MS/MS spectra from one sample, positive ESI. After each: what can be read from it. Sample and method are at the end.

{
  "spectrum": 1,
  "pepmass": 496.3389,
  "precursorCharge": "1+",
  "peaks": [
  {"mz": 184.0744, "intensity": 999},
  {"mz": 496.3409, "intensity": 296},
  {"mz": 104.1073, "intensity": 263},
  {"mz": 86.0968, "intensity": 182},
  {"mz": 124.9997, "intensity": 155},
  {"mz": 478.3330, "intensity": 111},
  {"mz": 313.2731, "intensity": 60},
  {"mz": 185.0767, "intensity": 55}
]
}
Fragments are those of a lysophosphatidylcholine. Mass fits LPC 16:0, C24H50NO7P, as [M+H]+. The spectrum gives chain length, not branching or attachment site. Observed at 8.3 min. Energy setting: 15.
Peak assignments: 86.0968 = C5H12N+; 104.1073 = C5H14NO+; 124.9997 = C2H6O4P+; 184.0744 = C5H15NO4P+; 313.2731 = C19H37O3+ loss of C5H14NO4P; 478.3330 = C24H49NO6P+ loss of H2O; 496.3409 = C24H51NO7P+ precursor

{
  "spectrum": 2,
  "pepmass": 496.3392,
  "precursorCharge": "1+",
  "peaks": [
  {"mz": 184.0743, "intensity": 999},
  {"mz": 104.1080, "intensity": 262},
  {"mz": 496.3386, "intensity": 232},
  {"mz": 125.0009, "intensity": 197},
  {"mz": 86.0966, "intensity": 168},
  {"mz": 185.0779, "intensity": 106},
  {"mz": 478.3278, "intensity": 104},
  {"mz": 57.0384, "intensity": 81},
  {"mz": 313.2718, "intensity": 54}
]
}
LPC 16:0, C24H50NO7P, [M+H]+; lysophosphatidylcholine by its class-specific fragments. Observed at 8.1 min. Energy setting: 15.
Peak assignments: 86.0966 = C5H12N+; 104.1080 = C5H14NO+; 125.0009 = C2H6O4P+; 184.0743 = C5H15NO4P+; 478.3278 = C24H49NO6P+ loss of H2O; 496.3386 = C24H51NO7P+ precursor

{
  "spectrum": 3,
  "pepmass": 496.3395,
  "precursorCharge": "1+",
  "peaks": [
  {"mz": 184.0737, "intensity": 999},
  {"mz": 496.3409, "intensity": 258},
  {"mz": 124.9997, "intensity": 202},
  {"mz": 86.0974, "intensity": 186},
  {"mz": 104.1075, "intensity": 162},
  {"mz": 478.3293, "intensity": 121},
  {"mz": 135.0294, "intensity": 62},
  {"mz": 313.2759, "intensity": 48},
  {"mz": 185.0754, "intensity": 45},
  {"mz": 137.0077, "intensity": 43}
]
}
Level 3: LPC 16:0 | C24H50NO7P | [M+H]+. The spectrum gives chain length, not branching or attachment site. Observed at 8.8 min. Energy setting: 15.
Peak assignments: 86.0974 = C5H12N+; 104.1075 = C5H14NO+; 124.9997 = C2H6O4P+; 184.0737 = C5H15NO4P+; 313.2759 = C19H37O3+ loss of C5H14NO4P; 478.3293 = C24H49NO6P+ loss of H2O; 496.3409 = C24H51NO7P+ precursor

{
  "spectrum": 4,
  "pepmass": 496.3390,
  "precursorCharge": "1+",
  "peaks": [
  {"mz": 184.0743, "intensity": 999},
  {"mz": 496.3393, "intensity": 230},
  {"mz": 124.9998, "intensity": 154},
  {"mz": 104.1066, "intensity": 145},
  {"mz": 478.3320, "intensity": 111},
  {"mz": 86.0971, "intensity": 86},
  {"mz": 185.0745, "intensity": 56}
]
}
[M+H]+ of LPC 16:0, C24H50NO7P (rule-based lipid annotation). The spectrum gives chain length, not branching or attachment site. Observed at 8.0 min. Energy setting: 15.
Peak assignments: 86.0971 = C5H12N+; 104.1066 = C5H14NO+; 124.9998 = C2H6O4P+; 184.0743 = C5H15NO4P+; 478.3320 = C24H49NO6P+ loss of H2O; 496.3393 = C24H51NO7P+ precursor

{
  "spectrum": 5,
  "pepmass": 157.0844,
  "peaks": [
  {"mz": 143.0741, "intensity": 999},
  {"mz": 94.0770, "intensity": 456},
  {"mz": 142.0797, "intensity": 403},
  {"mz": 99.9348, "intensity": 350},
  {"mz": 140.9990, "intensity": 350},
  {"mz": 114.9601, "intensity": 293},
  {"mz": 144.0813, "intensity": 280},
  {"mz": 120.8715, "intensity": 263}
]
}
Not annotated. Observed at 0.5 min. Energy setting: 15.

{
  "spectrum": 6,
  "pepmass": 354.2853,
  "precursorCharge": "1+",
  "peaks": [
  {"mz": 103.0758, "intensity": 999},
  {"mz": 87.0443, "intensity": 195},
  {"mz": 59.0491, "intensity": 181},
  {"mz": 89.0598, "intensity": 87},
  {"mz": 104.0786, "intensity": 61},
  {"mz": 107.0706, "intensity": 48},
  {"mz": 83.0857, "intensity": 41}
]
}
C17H40NO6+; most likely C17H36O6 as [M+NH4]+. No structure assigned. Class: Organooxygen compounds. Observed at 8.4 min. Energy setting: 15.
Chance of each structure for C17H36O6 [M+NH4]+: CCCCOCCOCCOCOCCOCCOCCCC 0.42; none of these 0.58
Peak assignments: 59.0491 = C3H7O+; 83.0857 = C6H11+; 87.0443 = C4H7O2+; 89.0598 = C4H9O2+; 103.0758 = C5H11O2+; 107.0706 = C4H11O3+

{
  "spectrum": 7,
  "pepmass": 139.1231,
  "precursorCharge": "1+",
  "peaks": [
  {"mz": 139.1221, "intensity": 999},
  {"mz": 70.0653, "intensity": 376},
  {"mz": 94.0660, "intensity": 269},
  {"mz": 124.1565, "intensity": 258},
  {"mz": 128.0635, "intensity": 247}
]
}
Composition C8H15N2+; not identified further. Observed at 12.8 min. Energy setting: 15.
Peak assignments: 70.0653 = C4H8N+ loss of C4H7N; 94.0660 = C6H8N+ loss of C2H7N; 139.1221 = C8H15N2+ precursor

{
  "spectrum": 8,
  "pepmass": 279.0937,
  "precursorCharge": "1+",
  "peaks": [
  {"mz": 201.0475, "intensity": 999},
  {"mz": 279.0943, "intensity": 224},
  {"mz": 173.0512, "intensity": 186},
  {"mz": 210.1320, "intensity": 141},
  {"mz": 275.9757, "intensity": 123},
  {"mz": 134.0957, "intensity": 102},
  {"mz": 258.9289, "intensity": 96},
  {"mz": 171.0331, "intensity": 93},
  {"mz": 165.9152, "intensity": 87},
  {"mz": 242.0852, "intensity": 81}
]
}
C18H15OP, seen as [M+H]+; assigned to Triphenylphosphine oxide, O=P(c1ccccc1)(c1ccccc1)c1ccccc1. Class: Benzene and substituted derivatives. Observed at 0.4 min. Energy setting: 15.
Chance of each structure for C18H15OP [M+H]+: Triphenylphosphine oxide, O=P(c1ccccc1)(c1ccccc1)c1ccccc1 0.92; none of these 0.08
Peak assignments: 201.0475 = C12H10OP+ loss of C6H6; 279.0943 = C18H16OP+ precursor

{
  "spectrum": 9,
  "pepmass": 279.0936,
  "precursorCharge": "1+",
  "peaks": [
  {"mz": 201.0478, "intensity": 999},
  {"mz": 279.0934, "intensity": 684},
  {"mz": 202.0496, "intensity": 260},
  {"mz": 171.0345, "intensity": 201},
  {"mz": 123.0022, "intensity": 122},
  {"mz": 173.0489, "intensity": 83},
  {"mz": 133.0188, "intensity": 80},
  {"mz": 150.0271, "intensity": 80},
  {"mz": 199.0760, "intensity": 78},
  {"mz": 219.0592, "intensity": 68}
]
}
C18H15OP, seen as [M+H]+; assigned to Triphenylphosphine oxide, O=P(c1ccccc1)(c1ccccc1)c1ccccc1. Class: Benzene and substituted derivatives. Observed at 11.7 min. Energy setting: 15.
Chance of each structure for C18H15OP [M+H]+: Triphenylphosphine oxide, O=P(c1ccccc1)(c1ccccc1)c1ccccc1 1.00; none of these 0.00
Peak assignments: 201.0478 = C12H10OP+ loss of C6H6; 279.0934 = C18H16OP+ precursor

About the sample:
Mass spectrometer: Waters SYNAPT G2-S
